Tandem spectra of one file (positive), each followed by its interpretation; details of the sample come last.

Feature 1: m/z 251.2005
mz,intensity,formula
55.055,9,C4H7+
57.034,7,C3H5O+
57.070,20,C4H9+
67.055,60,C5H7+
69.070,14,C5H9+
71.050,30,C4H7O+
79.054,11,C6H7+
81.070,81,C6H9+
83.086,8,C6H11+
85.065,21,C5H9O+
91.054,7,C7H7+
93.070,19,C7H9+
95.086,100,C7H11+
97.065,10,C6H9O+
97.101,5,C7H13+
99.081,23,C6H11O+
107.086,16,C8H11+
109.101,59,C8H13+
113.096,8,C7H13O+
119.086,6,C9H11+
121.101,18,C9H13+
123.117,22,C9H15+
125.096,5,C8H13O+
127.076,7,C7H11O2+
131.086,6,C10H11+
133.101,11,C10H13+
135.117,18,C10H15+
147.117,17,C11H15+
149.133,12,C11H17+
159.117,5,
167.143,5,C11H19O+ (C5H8O lost)
173.133,5,C13H17+ (C3H10O2 lost)
181.159,7,C12H21O+ (C4H6O lost)
215.180,6,C16H23+ (2 H2O lost)
233.190,6,C16H25O+ (H2O lost)
251.201,31,C16H27O2+ (precursor)
Which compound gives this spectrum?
Composition C16H27O2+; not identified further. Possibly formed in the source. (p = 1.00). It comes off at 4.2 min.

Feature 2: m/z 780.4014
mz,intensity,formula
69.034,100,C4H5O+
83.049,37,C5H7O+
87.044,7,C4H7O2+
101.060,9,C5H9O2+
155.070,47,C8H11O3+
169.086,17,C9H13O3+
173.081,6,C8H13O4+
187.097,5,C9H15O4+
241.107,5,C12H17O5+
259.118,5,C12H19O6+
Best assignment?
Likely formula C36H58O17 ([M+NH4]+, ion C36H62NO17+). (p = 0.94). It comes off at 4.2 min.

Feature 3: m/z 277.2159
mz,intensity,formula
55.055,8,C4H7+
57.070,5,C4H9+
67.055,26,C5H7+
69.070,9,C5H9+
79.054,27,C6H7+
81.070,36,C6H9+
83.086,10,C6H11+
91.054,11,C7H7+
93.070,44,C7H9+
95.086,25,C7H11+
105.070,14,C8H9+
107.086,34,C8H11+
109.101,11,C8H13+
111.081,4,C7H11O+
117.070,5,C9H9+
119.086,12,C9H11+
121.101,77,C9H13+
131.085,7,C10H11+
133.101,12,C10H13+
135.117,45,C10H15+
145.101,7,C11H13+
147.117,10,C11H15+
149.133,14,C11H17+
151.112,6,C10H15O+
157.102,5,
159.117,7,C12H15+
161.133,8,C12H17+
163.112,5,C11H15O+
163.148,5,C12H19+
171.117,6,
175.148,5,C13H19+
177.127,5,C12H17O+
195.138,5,C12H19O2+ (C6H10 lost)
241.195,5,C18H25+ (2 H2O lost)
259.206,10,C18H27O+ (H2O lost)
277.216,100,C18H29O2+ (precursor)
Identity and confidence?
Composition C18H29O2+; not identified further. Possibly formed in the source. (p = 1.00). It comes off at 4.3 min.

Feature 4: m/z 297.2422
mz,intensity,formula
55.055,17,C4H7+
57.070,40,C4H9+
67.055,46,C5H7+
69.070,39,C5H9+
71.050,11,C4H7O+
71.086,28,C5H11+
79.054,17,C6H7+
81.070,80,C6H9+
83.086,34,C6H11+
85.101,15,C6H13+
93.070,36,C7H9+
95.086,86,C7H11+
97.065,17,C6H9O+
97.101,16,C7H13+
99.081,17,C6H11O+
105.070,11,C8H9+
107.086,37,C8H11+
109.101,63,C8H13+
111.080,12,C7H11O+
119.085,11,C9H11+
121.101,38,C9H13+
123.117,29,C9H15+
127.112,18,C8H15O+
133.101,14,C10H13+
135.117,42,C10H15+
137.133,13,C10H17+
139.112,12,C9H15O+
147.117,14,C11H15+
149.133,22,C11H17+
153.127,13,C10H17O+
161.133,11,C12H17+
243.212,12,C18H27+ (3 H2O lost)
261.222,32,C18H29O+ (2 H2O lost)
279.231,100,C18H31O2+ (H2O lost)
280.235,14,
297.240,15,C18H33O3+ (precursor)
Which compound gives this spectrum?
Composition C18H33O3+; not identified further. (p = 1.00). It comes off at 4.3 min.

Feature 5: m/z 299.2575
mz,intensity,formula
55.055,38,C4H7+
57.070,29,C4H9+
67.055,34,C5H7+
69.070,92,C5H9+
71.086,16,C5H11+
79.054,11,C6H7+
81.070,64,C6H9+
83.086,93,C6H11+
93.070,22,C7H9+
95.086,69,C7H11+
97.065,16,C6H9O+
97.101,100,C7H13+
105.070,12,C8H9+
107.086,27,C8H11+
109.101,47,C8H13+
111.081,11,C7H11O+
111.117,39,C8H15+
119.086,19,C9H11+
121.101,31,C9H13+
123.117,22,C9H15+
125.133,10,C9H17+
133.101,24,C10H13+
135.117,26,C10H15+
137.133,11,C10H17+
147.117,22,C11H15+
149.133,27,C11H17+
151.112,10,C10H15O+
161.133,22,C12H17+
163.148,19,C12H19+
165.128,10,
175.148,17,
179.143,11,
189.164,11,
245.226,29,C18H29+ (3 H2O lost)
263.237,37,C18H31O+ (2 H2O lost)
281.247,18,C18H33O2+ (H2O lost)
Best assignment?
Composition C18H35O3+; not identified further. (p = 1.00). It comes off at 4.4 min.

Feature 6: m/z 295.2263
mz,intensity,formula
55.055,26,C4H7+
57.070,22,C4H9+
67.055,58,C5H7+
69.070,31,C5H9+
71.086,50,C5H11+
79.055,37,C6H7+
81.070,78,C6H9+
83.086,26,C6H11+
91.054,21,C7H7+
93.070,75,C7H9+
95.086,64,C7H11+
97.065,17,C6H9O+
97.101,26,C7H13+
99.081,37,C6H11O+
105.070,24,C8H9+
107.086,59,C8H11+
109.101,54,C8H13+
111.081,26,C7H11O+
119.086,27,C9H11+
121.101,54,C9H13+
123.117,14,C9H15+
125.096,19,C8H13O+
133.101,35,C10H13+
135.117,57,C10H15+
137.096,20,C9H13O+
145.101,16,C11H13+
147.117,18,C11H15+
149.133,27,C11H17+
151.112,26,C10H15O+
161.133,22,C12H17+
165.128,21,C11H17O+
179.143,72,C12H19O+
221.118,15,
259.205,14,C18H27O+ (2 H2O lost)
277.216,100,C18H29O2+ (H2O lost)
295.228,49,C18H31O3+ (precursor)
What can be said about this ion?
Composition C18H31O3+; not identified further. (p = 1.00). It comes off at 4.4 min.

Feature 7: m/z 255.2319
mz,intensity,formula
55.055,45,C4H7+
57.070,91,C4H9+
67.055,37,C5H7+
69.070,100,C5H9+
71.049,20,C4H7O+
71.086,52,C5H11+
79.055,10,C6H7+
81.070,85,C6H9+
83.049,11,C5H7O+
83.086,99,C6H11+
85.101,37,C6H13+
87.044,10,C4H7O2+
93.070,47,C7H9+
95.086,86,C7H11+
97.065,36,C6H9O+
97.101,58,C7H13+
99.080,25,C6H11O+
107.086,43,C8H11+
109.101,53,C8H13+
111.044,32,
111.081,27,C7H11O+
111.117,19,C8H15+
121.101,56,C9H13+
123.117,22,C9H15+
125.097,23,C8H13O+
125.133,9,C9H17+
135.117,58,C10H15+
139.112,29,C9H15O+
149.133,50,
153.128,34,C10H17O+
163.149,31,
177.165,22,C13H21+ (C3H10O2 lost)
195.137,37,
219.210,45,C16H27+ (2 H2O lost)
237.220,35,C16H29O+ (H2O lost)
255.233,9,C16H31O2+ (precursor)
Annotation?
Composition C16H31O2+; not identified further. (p = 1.00). It comes off at 4.5 min.

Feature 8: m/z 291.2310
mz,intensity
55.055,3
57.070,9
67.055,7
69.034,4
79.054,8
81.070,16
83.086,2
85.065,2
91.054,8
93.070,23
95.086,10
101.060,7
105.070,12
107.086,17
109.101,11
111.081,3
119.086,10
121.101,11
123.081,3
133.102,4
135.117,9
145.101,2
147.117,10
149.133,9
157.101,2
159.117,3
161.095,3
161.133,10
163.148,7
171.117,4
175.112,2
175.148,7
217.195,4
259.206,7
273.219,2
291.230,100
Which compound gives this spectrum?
Unassigned. It comes off at 4.6 min.

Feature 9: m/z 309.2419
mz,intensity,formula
55.055,24,C4H7+
57.070,18,C4H9+
67.055,52,C5H7+
69.070,33,C5H9+
71.086,54,C5H11+
79.054,31,C6H7+
81.070,63,C6H9+
83.086,33,C6H11+
91.054,15,C7H7+
93.070,63,C7H9+
95.049,19,C6H7O+
95.086,49,C7H11+
97.065,15,C6H9O+
97.101,31,C7H13+
99.081,41,C6H11O+
105.070,20,C8H9+
107.086,44,C8H11+
109.065,15,C7H9O+
109.101,39,C8H13+
119.086,27,C9H11+
121.101,42,C9H13+
123.117,15,C9H15+
125.096,34,C8H13O+
133.101,26,C10H13+
135.117,37,C10H15+
145.101,16,C11H13+
147.117,28,C11H15+
149.133,23,C11H17+
151.112,25,C10H15O+
161.133,21,C12H17+
167.144,17,C11H19O+
241.196,15,
259.205,21,
277.216,100,C18H29O2+ (CH4O lost)
291.232,14,C19H31O2+ (H2O lost)
309.242,17,C19H33O3+ (precursor)
Which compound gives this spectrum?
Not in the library, but it fragments like FA 18:3;O offset by +14.0157 = +CH2. That gives C19H32O3 ([M+H]+). Most simply one more CH2 (methylated form or homolog), position undetermined. The scaffold is a hypothesis. It comes off at 4.6 min.

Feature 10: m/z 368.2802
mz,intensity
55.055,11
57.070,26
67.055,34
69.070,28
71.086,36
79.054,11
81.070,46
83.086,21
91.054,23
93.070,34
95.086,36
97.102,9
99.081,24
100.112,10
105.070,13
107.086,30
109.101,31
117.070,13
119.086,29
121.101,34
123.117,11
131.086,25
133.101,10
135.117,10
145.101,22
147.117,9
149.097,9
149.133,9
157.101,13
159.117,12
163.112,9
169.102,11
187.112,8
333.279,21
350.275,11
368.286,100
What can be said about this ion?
Unassigned. It comes off at 4.6 min.

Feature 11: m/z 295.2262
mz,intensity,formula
55.018,20,C3H3O+
55.055,24,C4H7+
57.070,20,C4H9+
67.055,43,C5H7+
69.070,48,C5H9+
71.086,30,C5H11+
79.054,33,C6H7+
81.070,64,C6H9+
83.049,22,C5H7O+
83.086,29,C6H11+
91.054,23,C7H7+
93.070,46,C7H9+
95.049,17,C6H7O+
95.086,51,C7H11+
97.101,23,C7H13+
105.070,26,C8H9+
107.086,43,C8H11+
109.101,33,C8H13+
119.086,30,C9H11+
121.101,28,C9H13+
123.117,19,C9H15+
125.096,46,C8H13O+
133.101,33,C10H13+
135.117,29,C10H15+
137.060,16,C8H9O2+
147.117,25,C11H15+
149.133,16,C11H17+
151.112,31,C10H15O+
153.127,18,C10H17O+
161.132,21,C12H17+
165.128,16,C11H17O+
167.107,100,C10H15O2+
179.144,27,C12H19O+
231.211,19,C17H27+ (CH2O2 + H2O lost)
259.205,16,C18H27O+ (2 H2O lost)
277.216,83,C18H29O2+ (H2O lost)
Annotation?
Likely formula C18H30O3 ([M+H]+, ion C18H31O3+). (p = 0.84). It comes off at 4.6 min.

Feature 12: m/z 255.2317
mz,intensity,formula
55.055,44,C4H7+
57.034,6,C3H5O+
57.070,99,C4H9+
67.055,32,C5H7+
69.070,99,C5H9+
71.050,6,C4H7O+
71.086,57,C5H11+
79.055,8,C6H7+
81.070,54,C6H9+
83.086,100,C6H11+
85.065,5,C5H9O+
85.101,31,C6H13+
93.070,41,C7H9+
95.086,66,C7H11+
97.065,35,C6H9O+
97.101,65,C7H13+
107.086,44,C8H11+
109.101,41,C8H13+
111.081,25,C7H11O+
111.117,19,C8H15+
121.101,58,C9H13+
123.117,35,C9H15+
125.096,29,C8H13O+
129.091,7,C7H13O2+
135.117,66,C10H15+
137.133,10,C10H17+
139.112,27,C9H15O+
143.107,7,C8H15O2+
149.133,69,
153.128,18,C10H17O+
163.148,33,
167.144,9,C11H19O+ (C5H12O lost)
181.158,7,C12H21O+ (C4H10O lost)
195.139,22,
219.211,60,C16H27+ (2 H2O lost)
237.221,31,C16H29O+ (H2O lost)
Which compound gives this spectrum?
Composition C16H31O2+; not identified further. (p = 1.00). It comes off at 4.7 min.

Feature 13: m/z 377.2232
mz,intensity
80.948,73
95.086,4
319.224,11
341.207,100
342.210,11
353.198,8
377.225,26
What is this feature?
No annotation. It comes off at 4.7 min.

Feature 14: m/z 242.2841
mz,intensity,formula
57.070,39,C4H9+
60.045,3,
71.086,26,C5H11+
85.101,19,C6H13+
242.284,100,C16H36N+ (precursor)
Annotation?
Composition C16H36N+; not identified further. (p = 1.00). It comes off at 4.7 min.

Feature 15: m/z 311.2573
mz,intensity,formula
55.055,19,C4H7+
57.070,26,C4H9+
67.055,49,C5H7+
69.070,36,C5H9+
71.049,14,C4H7O+
71.086,18,C5H11+
79.054,13,C6H7+
81.070,100,C6H9+
83.086,22,C6H11+
85.065,31,C5H9O+
93.070,23,C7H9+
95.086,94,C7H11+
97.065,9,C6H9O+
97.101,18,C7H13+
99.080,11,C6H11O+
107.086,21,C8H11+
109.101,47,C8H13+
119.085,8,C9H11+
121.101,33,C9H13+
123.117,29,C9H15+
133.101,9,C10H13+
135.117,27,C10H15+
137.132,16,C10H17+
141.128,16,C9H17O+
143.032,11,
149.096,8,C10H13O+
149.133,16,C11H17+
161.133,8,C12H17+
183.175,12,C12H23O+
195.138,9,C12H19O2+
227.165,9,C13H23O3+ (C6H12 lost)
251.237,9,C17H31O+ (C2H4O2 lost)
261.221,13,C18H29O+ (CH6O2 lost)
279.231,39,C18H31O2+ (CH4O lost)
293.246,15,
311.259,75,C19H35O3+ (precursor)
Best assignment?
Composition C19H35O3+; not identified further. (p = 1.00). It comes off at 4.8 min.

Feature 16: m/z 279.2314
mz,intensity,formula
55.055,8,C4H7+
57.070,40,C4H9+
67.055,74,C5H7+
69.070,20,C5H9+
79.054,10,C6H7+
81.070,97,C6H9+
83.086,14,C6H11+
93.070,18,C7H9+
95.086,100,C7H11+
97.101,6,C7H13+
107.085,17,C8H11+
109.101,77,C8H13+
119.086,8,C9H11+
121.101,24,C9H13+
123.117,38,C9H15+
127.112,14,C8H15O+
131.086,9,C10H11+
133.101,8,C10H13+
135.117,21,C10H15+
137.097,7,C9H13O+
137.132,11,C10H17+
147.117,8,C11H15+
149.023,37,
149.133,7,C11H17+
151.148,6,C11H19+
153.128,12,C10H17O+
163.148,6,C12H19+
169.122,85,C10H17O2+
173.133,8,
243.211,8,C18H27+ (2 H2O lost)
261.221,14,C18H29O+ (H2O lost)
279.232,43,C18H31O2+ (precursor)
Which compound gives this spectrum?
Composition C18H31O2+; not identified further. (p = 1.00). It comes off at 4.9 min.

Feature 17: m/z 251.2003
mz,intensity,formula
55.018,34,C3H3O+
55.055,21,C4H7+
57.070,23,C4H9+
67.055,70,C5H7+
69.070,29,C5H9+
71.050,14,C4H7O+
79.054,20,C6H7+
81.070,95,C6H9+
83.049,10,C5H7O+
83.086,20,C6H11+
85.065,19,C5H9O+
91.054,8,C7H7+
93.070,30,C7H9+
95.086,100,C7H11+
97.065,40,C6H9O+
97.101,12,C7H13+
99.080,13,C6H11O+
107.086,26,C8H11+
109.101,59,C8H13+
111.080,53,C7H11O+
113.096,11,C7H13O+
119.086,8,C9H11+
121.101,39,C9H13+
123.117,29,C9H15+
131.086,8,C10H11+
133.101,15,C10H13+
135.117,24,C10H15+
137.132,10,C10H17+
141.091,8,C8H13O2+
147.117,11,C11H15+
149.096,9,C10H13O+
149.133,16,C11H17+
159.117,9,
215.180,11,C16H23+ (2 H2O lost)
233.191,11,C16H25O+ (H2O lost)
251.200,66,C16H27O2+ (precursor)
Annotation?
Composition C16H27O2+; not identified further. (p = 1.00). It comes off at 4.9 min.

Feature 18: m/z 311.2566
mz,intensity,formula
55.055,18,C4H7+
57.070,26,C4H9+
62.061,16,
67.055,30,C5H7+
69.070,43,C5H9+
71.086,39,C5H11+
73.029,14,C3H5O2+
79.055,6,C6H7+
81.070,76,C6H9+
83.086,52,C6H11+
89.060,16,
93.070,31,C7H9+
95.086,99,C7H11+
97.065,6,C6H9O+
97.101,25,C7H13+
99.081,16,C6H11O+
107.086,15,C8H11+
109.101,54,C8H13+
111.117,14,C8H15+
121.101,36,C9H13+
123.116,29,C9H15+
135.117,21,C10H15+
137.133,13,C10H17+
149.133,8,C11H17+
151.148,13,C11H19+
153.128,14,C10H17O+
156.078,7,
163.148,6,C12H19+
183.175,7,C12H23O+
195.175,94,C13H23O+
197.154,43,C12H21O2+
247.241,6,C18H31+ (CH2O2 + H2O lost)
265.253,13,C18H33O+ (CH2O2 lost)
275.237,15,C19H31O+ (2 H2O lost)
293.247,42,C19H33O2+ (H2O lost)
311.257,100,C19H35O3+ (precursor)
Best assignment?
Composition C19H35O3+; not identified further. (p = 1.00). It comes off at 5.0 min.

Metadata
Source given for the study: environmental samples
Acquired on: Q Exactive
Preparation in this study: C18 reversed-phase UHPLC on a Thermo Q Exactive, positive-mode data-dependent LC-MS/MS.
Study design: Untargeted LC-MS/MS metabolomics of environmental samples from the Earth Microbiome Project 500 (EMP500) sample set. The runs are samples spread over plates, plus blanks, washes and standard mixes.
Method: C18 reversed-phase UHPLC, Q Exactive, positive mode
Dataset: EMP 500 Metabolomics
